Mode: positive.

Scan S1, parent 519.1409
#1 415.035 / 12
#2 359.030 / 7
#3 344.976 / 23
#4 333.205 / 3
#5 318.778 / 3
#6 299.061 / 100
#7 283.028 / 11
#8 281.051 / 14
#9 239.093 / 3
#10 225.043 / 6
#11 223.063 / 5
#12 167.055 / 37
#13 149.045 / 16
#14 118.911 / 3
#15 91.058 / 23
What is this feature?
No annotation. RT = 13 s

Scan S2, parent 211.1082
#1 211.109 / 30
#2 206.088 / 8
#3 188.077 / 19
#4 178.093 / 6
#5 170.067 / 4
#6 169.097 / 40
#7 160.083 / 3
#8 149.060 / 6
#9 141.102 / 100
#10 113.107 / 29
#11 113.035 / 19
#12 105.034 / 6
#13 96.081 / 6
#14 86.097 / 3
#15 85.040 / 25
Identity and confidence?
Composition C10H15N2O3+; not identified further. Likely class: Carboxylic acids and derivatives. RT = 49 s.
Peak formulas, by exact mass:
- 85.040 C3H5N2O+ loss of C7H10O2
- 96.081 C6H10N+ loss of C4H5NO3
- 105.034 C7H5O+ loss of C3H10N2O2
- 113.035 C4H5N2O2+ loss of C6H10O
- 113.107 C6H13N2+ loss of C4H2O3
- 141.102 C7H13N2O+ loss of C3H2O2
- 149.060 C9H9O2+ loss of CH6N2O
- 169.097 C8H13N2O2+ loss of C2H2O
- 211.109 precursor
Possible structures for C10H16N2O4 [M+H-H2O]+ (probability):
- CC(C)CC1NC(=O)C(CC(=O)O)NC1=O 15%
- something else 85%

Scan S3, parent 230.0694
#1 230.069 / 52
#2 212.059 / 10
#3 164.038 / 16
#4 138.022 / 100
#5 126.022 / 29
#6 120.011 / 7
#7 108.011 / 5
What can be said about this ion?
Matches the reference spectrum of TES. Formula C6H15NO6S, ion [M+H]+, structure O=S(=O)(O)CCNC(CO)(CO)CO. Compound class: Organic acids and derivatives / Organic sulfonic acids and derivatives. RT = 38 s.
Peak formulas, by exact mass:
- 108.011 C2H6NO2S+ loss of C4H10O4
- 120.011 C3H6NO2S+ loss of C3H10O4
- 126.022 C2H8NO3S+ loss of C4H8O3
- 138.022 C3H8NO3S+ loss of C3H8O3
- 164.038 C5H10NO3S+ loss of CH6O3
- 212.059 C6H14NO5S+ loss of H2O
- 230.069 precursor

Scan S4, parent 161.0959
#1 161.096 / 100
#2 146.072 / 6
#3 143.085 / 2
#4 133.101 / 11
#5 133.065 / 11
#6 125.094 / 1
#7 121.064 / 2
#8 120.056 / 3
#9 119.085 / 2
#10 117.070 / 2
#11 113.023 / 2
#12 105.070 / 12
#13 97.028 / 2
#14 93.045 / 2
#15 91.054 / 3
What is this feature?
Composition C11H13O+; not identified further. RT = 25 s.
Peak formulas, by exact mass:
- 91.054 C7H7+ loss of C4H6O
- 105.070 C8H9+ loss of C3H4O
- 117.070 C9H9+ loss of C2H4O
- 119.085 C9H11+ loss of C2H2O
- 121.064 C8H9O+ loss of C3H4
- 133.065 C9H9O+ loss of C2H4
- 133.101 C10H13+ loss of CO
- 143.085 C11H11+ loss of H2O
- 146.072 C10H10O+•
- 161.096 precursor

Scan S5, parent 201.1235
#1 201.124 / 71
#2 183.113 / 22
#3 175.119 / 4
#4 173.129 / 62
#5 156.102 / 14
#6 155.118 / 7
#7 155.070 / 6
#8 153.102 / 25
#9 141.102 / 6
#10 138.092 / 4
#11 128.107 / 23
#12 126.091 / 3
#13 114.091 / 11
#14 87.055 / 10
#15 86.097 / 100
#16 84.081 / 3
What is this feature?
Composition C9H17N2O3+; not identified further. Likely class: Carboxylic acids and derivatives. RT = 43 s.
Peak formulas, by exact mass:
- 86.097 C5H12N+ loss of C4H5NO3
- 87.055 C3H7N2O+ loss of C6H10O2
- 114.091 C6H12NO+ loss of C3H5NO2
- 128.107 C7H14NO+ loss of C2H3NO2
- 138.092 C8H12NO+ loss of CH5NO2
- 141.102 C7H13N2O+ loss of C2H4O2
- 153.102 C8H13N2O+ loss of CH4O2
- 155.070 C8H11O3+ loss of CH6N2
- 155.118 C8H15N2O+ loss of CH2O2
- 156.102 C8H14NO2+ loss of CH3NO
- 173.129 C8H17N2O2+ loss of CO
- 183.113 C9H15N2O2+ loss of H2O
- 201.124 precursor

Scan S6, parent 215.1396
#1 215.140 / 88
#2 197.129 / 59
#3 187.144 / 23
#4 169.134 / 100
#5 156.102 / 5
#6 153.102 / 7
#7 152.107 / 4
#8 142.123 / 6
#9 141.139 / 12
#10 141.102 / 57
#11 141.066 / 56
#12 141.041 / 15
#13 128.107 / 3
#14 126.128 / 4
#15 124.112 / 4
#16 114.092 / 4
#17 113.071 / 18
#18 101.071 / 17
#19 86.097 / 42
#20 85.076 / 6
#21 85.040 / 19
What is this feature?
Composition C10H19N2O3+; not identified further. RT = 51 s.
Peak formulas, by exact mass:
- 85.040 C3H5N2O+ loss of C7H14O2
- 85.076 C4H9N2+ loss of C6H10O3
- 86.097 C5H12N+ loss of C5H7NO3
- 101.071 C4H9N2O+ loss of C6H10O2
- 113.071 C5H9N2O+ loss of C5H10O2
- 141.041 C6H7NO3+•
- 141.066 C6H9N2O2+ loss of C4H10O
- 141.102 C7H13N2O+ loss of C3H6O2
- 141.139 C8H17N2+ loss of C2H2O3
- 142.123 C8H16NO+ loss of C2H3NO2
- 153.102 C8H13N2O+ loss of C2H6O2
- 156.102 C8H14NO2+ loss of C2H5NO
- 169.134 C9H17N2O+ loss of CH2O2
- 187.144 C9H19N2O2+ loss of CO
- 197.129 C10H17N2O2+ loss of H2O
- 215.140 precursor

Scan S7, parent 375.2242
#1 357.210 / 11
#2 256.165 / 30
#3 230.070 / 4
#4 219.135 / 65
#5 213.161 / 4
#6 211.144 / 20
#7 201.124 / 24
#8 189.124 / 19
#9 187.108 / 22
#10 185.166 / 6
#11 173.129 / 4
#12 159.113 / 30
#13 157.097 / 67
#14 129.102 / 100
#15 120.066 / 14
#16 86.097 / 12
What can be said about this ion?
Ion C16H31N4O6+, likely [M+H]+ of C16H30N4O6; structure open. RT = 46 s.
Peak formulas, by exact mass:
- 86.097 C5H12N+
- 120.066 C4H10NO3+
- 129.102 C6H13N2O+
- 157.097 C7H13N2O2+
- 159.113 C7H15N2O2+
- 173.129 C8H17N2O2+
- 185.166 C10H21N2O+ loss of C6H10N2O5
- 187.108 C8H15N2O3+ loss of C8H16N2O3
- 189.124 C8H17N2O3+ loss of C8H14N2O3
- 201.124 C9H17N2O3+ loss of C7H14N2O3
- 211.144 C11H19N2O2+ loss of C5H12N2O4
- 219.135 C9H19N2O4+ loss of C7H12N2O2
- 256.165 C12H22N3O3+ loss of C4H9NO3
Possible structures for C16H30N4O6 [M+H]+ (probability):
- CC(C)C(NC(=O)CN)C(=O)NC(C(=O)NC(C(=O)O)C(C)O)C(C)C (in silico) 19%
- something else 81%

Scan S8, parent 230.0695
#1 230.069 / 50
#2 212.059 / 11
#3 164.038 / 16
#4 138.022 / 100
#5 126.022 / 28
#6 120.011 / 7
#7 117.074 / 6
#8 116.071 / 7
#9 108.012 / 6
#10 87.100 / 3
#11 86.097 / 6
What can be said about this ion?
Putatively TES (C6H15NO6S, [M+H]+): OS(=O)(=O)CCNC(CO)(CO)CO. Class: Organic acids and derivatives / Organic sulfonic acids and derivatives. RT = 50 s.
Peak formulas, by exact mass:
- 108.012 C2H6NO2S+ loss of C4H10O4
- 120.011 C3H6NO2S+ loss of C3H10O4
- 126.022 C2H8NO3S+ loss of C4H8O3
- 138.022 C3H8NO3S+ loss of C3H8O3
- 164.038 C5H10NO3S+ loss of CH6O3
- 212.059 C6H14NO5S+ loss of H2O
- 230.069 precursor

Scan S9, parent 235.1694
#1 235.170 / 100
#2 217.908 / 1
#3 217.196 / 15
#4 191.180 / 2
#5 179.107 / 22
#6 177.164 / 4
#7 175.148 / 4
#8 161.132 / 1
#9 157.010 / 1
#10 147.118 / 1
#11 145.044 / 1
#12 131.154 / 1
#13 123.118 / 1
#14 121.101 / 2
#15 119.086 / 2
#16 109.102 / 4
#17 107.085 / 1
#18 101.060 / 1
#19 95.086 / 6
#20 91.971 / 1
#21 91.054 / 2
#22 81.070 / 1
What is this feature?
Ion C15H23O2+, likely [M+H]+ of C15H22O2; structure open. RT = 8 s.
Peak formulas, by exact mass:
- 81.070 C6H9+ loss of C9H14O2
- 91.054 C7H7+ loss of C8H16O2
- 95.086 C7H11+ loss of C8H12O2
- 101.060 C5H9O2+ loss of C10H14
- 107.085 C8H11+ loss of C7H12O2
- 109.102 C8H13+ loss of C7H10O2
- 119.086 C9H11+ loss of C6H12O2
- 121.101 C9H13+ loss of C6H10O2
- 123.118 C9H15+ loss of C6H8O2
- 147.118 C11H15+ loss of C4H8O2
- 161.132 C12H17+ loss of C3H6O2
- 175.148 C13H19+ loss of C2H4O2
- 177.164 C13H21+ loss of C2H2O2
- 179.107 C11H15O2+ loss of C4H8
- 191.180 C14H23+ loss of CO2
- 235.170 precursor
Possible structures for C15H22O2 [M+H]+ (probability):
- 3,5-Ditert-butyl-4-hydroxybenzaldehyde, CC(C)(C)c1cc(C=O)cc(C(C)(C)C)c1O 48%
- 3,5-Di-tert-butylsalicylaldehyde, CC(C)(C)c1cc(C=O)c(O)c(C(C)(C)C)c1 7%
- something else 45%

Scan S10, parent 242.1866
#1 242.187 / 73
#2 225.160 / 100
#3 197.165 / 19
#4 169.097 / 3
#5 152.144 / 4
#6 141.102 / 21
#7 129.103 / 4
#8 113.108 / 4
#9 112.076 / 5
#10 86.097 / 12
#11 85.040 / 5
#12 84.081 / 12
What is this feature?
Ion C12H24N3O2+, likely [M+H]+ of C12H23N3O2; structure open. RT = 49 s.
Peak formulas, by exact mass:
- 84.081 C5H10N+ loss of C7H14N2O2
- 85.040 C3H5N2O+ loss of C9H19NO
- 86.097 C5H12N+ loss of C7H12N2O2
- 112.076 C6H10NO+ loss of C6H14N2O
- 129.103 C6H13N2O+ loss of C6H11NO
- 141.102 C7H13N2O+ loss of C5H11NO
- 197.165 C11H21N2O+ loss of CH3NO
- 225.160 C12H21N2O2+ loss of NH3
- 242.187 precursor
Possible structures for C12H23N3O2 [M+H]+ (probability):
- 3-(4-aminobutyl)-6-(2-methylpropyl)piperazine-2,5-dione, CC(C)CC1NC(=O)C(CCCCN)NC1=O 40%
- 3-(4-aminobutyl)-6-[(2S)-butan-2-yl]piperazine-2,5-dione, CCC(C)C1NC(=O)C(CCCCN)NC1=O (in silico) 10%
- something else 50%

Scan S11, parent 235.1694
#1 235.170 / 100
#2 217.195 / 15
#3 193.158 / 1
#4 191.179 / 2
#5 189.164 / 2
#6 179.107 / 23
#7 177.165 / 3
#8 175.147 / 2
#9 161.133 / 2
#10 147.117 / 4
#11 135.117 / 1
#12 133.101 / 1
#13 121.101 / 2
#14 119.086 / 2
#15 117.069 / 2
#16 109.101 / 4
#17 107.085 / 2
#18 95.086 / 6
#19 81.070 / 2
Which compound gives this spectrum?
Ion C15H23O2+, likely [M+H]+ of C15H22O2; structure open. RT = 3 s.
Peak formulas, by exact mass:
- 81.070 C6H9+ loss of C9H14O2
- 95.086 C7H11+ loss of C8H12O2
- 107.085 C8H11+ loss of C7H12O2
- 109.101 C8H13+ loss of C7H10O2
- 117.069 C9H9+ loss of C6H14O2
- 119.086 C9H11+ loss of C6H12O2
- 121.101 C9H13+ loss of C6H10O2
- 133.101 C10H13+ loss of C5H10O2
- 135.117 C10H15+ loss of C5H8O2
- 147.117 C11H15+ loss of C4H8O2
- 161.133 C12H17+ loss of C3H6O2
- 175.147 C13H19+ loss of C2H4O2
- 177.165 C13H21+ loss of C2H2O2
- 179.107 C11H15O2+ loss of C4H8
- 189.164 C14H21+ loss of CH2O2
- 191.179 C14H23+ loss of CO2
- 193.158 C13H21O+ loss of C2H2O
- 235.170 precursor
Possible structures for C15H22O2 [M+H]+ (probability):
- 3,5-Ditert-butyl-4-hydroxybenzaldehyde, CC(C)(C)c1cc(C=O)cc(C(C)(C)C)c1O 48%
- 3,5-Di-tert-butylsalicylaldehyde, CC(C)(C)c1cc(C=O)c(O)c(C(C)(C)C)c1 7%
- something else 45%

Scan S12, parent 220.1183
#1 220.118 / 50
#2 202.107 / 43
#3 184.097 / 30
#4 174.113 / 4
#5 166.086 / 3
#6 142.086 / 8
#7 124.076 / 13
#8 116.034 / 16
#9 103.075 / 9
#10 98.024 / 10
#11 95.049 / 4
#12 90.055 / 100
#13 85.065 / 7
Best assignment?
Level 2: pantothenic acid | C9H17NO5 | [M+H]+ | CC(C)(CO)C(O)C(=O)NCCC(=O)O. Belongs to Organooxygen compounds. RT = 37 s.
Peak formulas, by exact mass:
- 85.065 C5H9O+ loss of C4H9NO4
- 90.055 C3H8NO2+ loss of C6H10O3
- 95.049 C6H7O+ loss of C3H11NO4
- 98.024 C4H4NO2+ loss of C5H14O3
- 103.075 C5H11O2+ (*C(O)C(C)(C)CO)
- 116.034 C4H6NO3+ (*C(=O)NCCC(=O)O)
- 124.076 C7H10NO+ loss of C2H8O4
- 142.086 C7H12NO2+ loss of C2H6O3
- 166.086 C9H12NO2+ loss of 3 H2O
- 174.113 C8H16NO3+ loss of CH2O2
- 184.097 C9H14NO3+ loss of 2 H2O
- 202.107 C9H16NO4+ loss of H2O
- 220.118 precursor

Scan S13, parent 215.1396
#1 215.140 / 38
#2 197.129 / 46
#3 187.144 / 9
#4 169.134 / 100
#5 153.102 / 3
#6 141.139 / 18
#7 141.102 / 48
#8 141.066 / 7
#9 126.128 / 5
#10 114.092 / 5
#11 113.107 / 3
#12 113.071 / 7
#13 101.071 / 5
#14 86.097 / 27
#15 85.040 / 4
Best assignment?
Composition C10H19N2O3+; not identified further. RT = 45 s.
Peak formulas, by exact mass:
- 86.097 C5H12N+ loss of C5H7NO3
- 101.071 C4H9N2O+ loss of C6H10O2
- 113.071 C5H9N2O+ loss of C5H10O2
- 114.092 C6H12NO+ loss of C4H7NO2
- 126.128 C8H16N+ loss of C2H3NO3
- 141.066 C6H9N2O2+ loss of C4H10O
- 141.102 C7H13N2O+ loss of C3H6O2
- 141.139 C8H17N2+ loss of C2H2O3
- 169.134 C9H17N2O+ loss of CH2O2
- 187.144 C9H19N2O2+ loss of CO
- 197.129 C10H17N2O2+ loss of H2O
- 215.140 precursor

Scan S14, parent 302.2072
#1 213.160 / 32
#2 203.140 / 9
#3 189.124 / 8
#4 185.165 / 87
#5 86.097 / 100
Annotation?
Ion C14H28N3O4+, likely [M+H]+ of C14H27N3O4; structure open. Likely class: Polypeptides. RT = 51 s.
Peak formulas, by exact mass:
- 86.097 C5H12N+
- 185.165 C10H21N2O+ loss of C4H7NO3
- 189.124 C8H17N2O3+ loss of C6H11NO
- 203.140 C9H19N2O3+ loss of C5H9NO
- 213.160 C11H21N2O2+ loss of C3H7NO2

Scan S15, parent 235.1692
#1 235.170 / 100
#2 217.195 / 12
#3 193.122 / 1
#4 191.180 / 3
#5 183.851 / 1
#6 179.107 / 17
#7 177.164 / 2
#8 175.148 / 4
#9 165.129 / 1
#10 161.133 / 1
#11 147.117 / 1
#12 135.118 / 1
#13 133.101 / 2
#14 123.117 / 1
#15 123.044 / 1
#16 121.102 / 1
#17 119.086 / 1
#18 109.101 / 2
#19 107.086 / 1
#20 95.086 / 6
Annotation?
Ion C15H23O2+, likely [M+H]+ of C15H22O2; structure open. RT = 19 s.
Peak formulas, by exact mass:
- 95.086 C7H11+ loss of C8H12O2
- 107.086 C8H11+ loss of C7H12O2
- 109.101 C8H13+ loss of C7H10O2
- 119.086 C9H11+ loss of C6H12O2
- 121.102 C9H13+ loss of C6H10O2
- 123.044 C7H7O2+ loss of C8H16
- 123.117 C9H15+ loss of C6H8O2
- 133.101 C10H13+ loss of C5H10O2
- 135.118 C10H15+ loss of C5H8O2
- 147.117 C11H15+ loss of C4H8O2
- 161.133 C12H17+ loss of C3H6O2
- 175.148 C13H19+ loss of C2H4O2
- 177.164 C13H21+ loss of C2H2O2
- 179.107 C11H15O2+ loss of C4H8
- 191.180 C14H23+ loss of CO2
- 193.122 C12H17O2+ loss of C3H6
- 235.170 precursor

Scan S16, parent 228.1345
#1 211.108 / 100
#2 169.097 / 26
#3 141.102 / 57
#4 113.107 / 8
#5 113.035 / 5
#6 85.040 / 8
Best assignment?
Ion C10H18N3O3+, likely [M+H]+ of C10H17N3O3; structure open. Likely class: Carboxylic acids and derivatives. RT = 43 s.
Peak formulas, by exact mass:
- 85.040 C3H5N2O+ loss of C7H13NO2
- 113.035 C4H5N2O2+ loss of C6H13NO
- 113.107 C6H13N2+ loss of C4H5NO3
- 141.102 C7H13N2O+ loss of C3H5NO2
- 169.097 C8H13N2O2+ loss of C2H5NO
- 211.108 C10H15N2O3+ loss of NH3
Possible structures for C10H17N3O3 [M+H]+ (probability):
- Cordycedipeptide A, CCC(C)C1NC(=O)C(CC(N)=O)NC1=O 39%
- CC(C)CC1NC(=O)C(CC(N)=O)NC1=O 20%
- something else 41%

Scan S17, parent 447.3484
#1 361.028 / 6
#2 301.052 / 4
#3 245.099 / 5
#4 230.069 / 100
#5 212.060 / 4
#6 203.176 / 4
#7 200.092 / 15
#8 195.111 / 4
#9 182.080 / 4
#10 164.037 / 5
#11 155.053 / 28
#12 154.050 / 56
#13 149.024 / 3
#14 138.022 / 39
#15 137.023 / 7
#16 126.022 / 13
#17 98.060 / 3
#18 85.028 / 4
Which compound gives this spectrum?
Unassigned. RT = 30 s

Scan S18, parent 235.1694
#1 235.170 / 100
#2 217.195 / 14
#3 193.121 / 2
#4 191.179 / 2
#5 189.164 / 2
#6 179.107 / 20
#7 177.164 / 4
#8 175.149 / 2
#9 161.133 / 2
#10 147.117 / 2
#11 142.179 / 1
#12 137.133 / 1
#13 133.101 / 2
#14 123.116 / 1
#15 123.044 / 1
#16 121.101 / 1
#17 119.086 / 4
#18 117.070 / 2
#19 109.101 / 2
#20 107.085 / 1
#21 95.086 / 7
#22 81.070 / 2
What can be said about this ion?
Ion C15H23O2+, likely [M+H]+ of C15H22O2; structure open. RT = 24 s.
Peak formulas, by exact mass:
- 81.070 C6H9+ loss of C9H14O2
- 95.086 C7H11+ loss of C8H12O2
- 107.085 C8H11+ loss of C7H12O2
- 109.101 C8H13+ loss of C7H10O2
- 117.070 C9H9+ loss of C6H14O2
- 119.086 C9H11+ loss of C6H12O2
- 121.101 C9H13+ loss of C6H10O2
- 123.044 C7H7O2+ loss of C8H16
- 123.116 C9H15+ loss of C6H8O2
- 133.101 C10H13+ loss of C5H10O2
- 137.133 C10H17+ loss of C5H6O2
- 147.117 C11H15+ loss of C4H8O2
- 161.133 C12H17+ loss of C3H6O2
- 175.149 C13H19+ loss of C2H4O2
- 177.164 C13H21+ loss of C2H2O2
- 179.107 C11H15O2+ loss of C4H8
- 189.164 C14H21+ loss of CH2O2
- 191.179 C14H23+ loss of CO2
- 235.170 precursor
Possible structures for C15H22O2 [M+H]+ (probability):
- 3,5-Ditert-butyl-4-hydroxybenzaldehyde, CC(C)(C)c1cc(C=O)cc(C(C)(C)C)c1O 47%
- 3,5-Di-tert-butylsalicylaldehyde, CC(C)(C)c1cc(C=O)c(O)c(C(C)(C)C)c1 7%
- something else 46%

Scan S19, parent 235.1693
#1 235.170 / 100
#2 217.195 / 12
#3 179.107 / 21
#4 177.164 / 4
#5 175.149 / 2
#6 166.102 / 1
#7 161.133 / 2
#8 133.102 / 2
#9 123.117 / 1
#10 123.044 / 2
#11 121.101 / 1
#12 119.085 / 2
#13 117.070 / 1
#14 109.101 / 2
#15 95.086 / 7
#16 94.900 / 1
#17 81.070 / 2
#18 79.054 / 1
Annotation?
Ion C15H23O2+, likely [M+H]+ of C15H22O2; structure open. RT = 14 s.
Peak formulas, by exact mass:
- 79.054 C6H7+ loss of C9H16O2
- 81.070 C6H9+ loss of C9H14O2
- 95.086 C7H11+ loss of C8H12O2
- 109.101 C8H13+ loss of C7H10O2
- 117.070 C9H9+ loss of C6H14O2
- 119.085 C9H11+ loss of C6H12O2
- 121.101 C9H13+ loss of C6H10O2
- 123.044 C7H7O2+ loss of C8H16
- 123.117 C9H15+ loss of C6H8O2
- 133.102 C10H13+ loss of C5H10O2
- 161.133 C12H17+ loss of C3H6O2
- 175.149 C13H19+ loss of C2H4O2
- 177.164 C13H21+ loss of C2H2O2
- 179.107 C11H15O2+ loss of C4H8
- 235.170 precursor
Possible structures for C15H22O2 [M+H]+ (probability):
- 3,5-Ditert-butyl-4-hydroxybenzaldehyde, CC(C)(C)c1cc(C=O)cc(C(C)(C)C)c1O 47%
- 3,5-Di-tert-butylsalicylaldehyde, CC(C)(C)c1cc(C=O)c(O)c(C(C)(C)C)c1 7%
- something else 46%

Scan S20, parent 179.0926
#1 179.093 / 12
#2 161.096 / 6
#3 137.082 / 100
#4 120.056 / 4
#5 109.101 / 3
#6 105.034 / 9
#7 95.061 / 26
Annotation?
Composition C8H11N4O+; not identified further. RT = 11 s.
Peak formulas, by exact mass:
- 95.061 C5H7N2+ loss of C3H4N2O
- 137.082 C6H9N4+ loss of C2H2O
- 179.093 precursor

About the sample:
Organism: Amycolatopsis
Mass spectrometer: Q-Exactive
Preparation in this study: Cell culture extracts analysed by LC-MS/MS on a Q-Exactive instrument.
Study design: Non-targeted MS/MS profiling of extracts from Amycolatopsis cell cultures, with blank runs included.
Material: cell culture extract
Method: Q-Exactive LC-MS/MS
Study: Amycolatopsis Extracts
Keywords: Amycolatopsis, LC-MS/MS, extracts
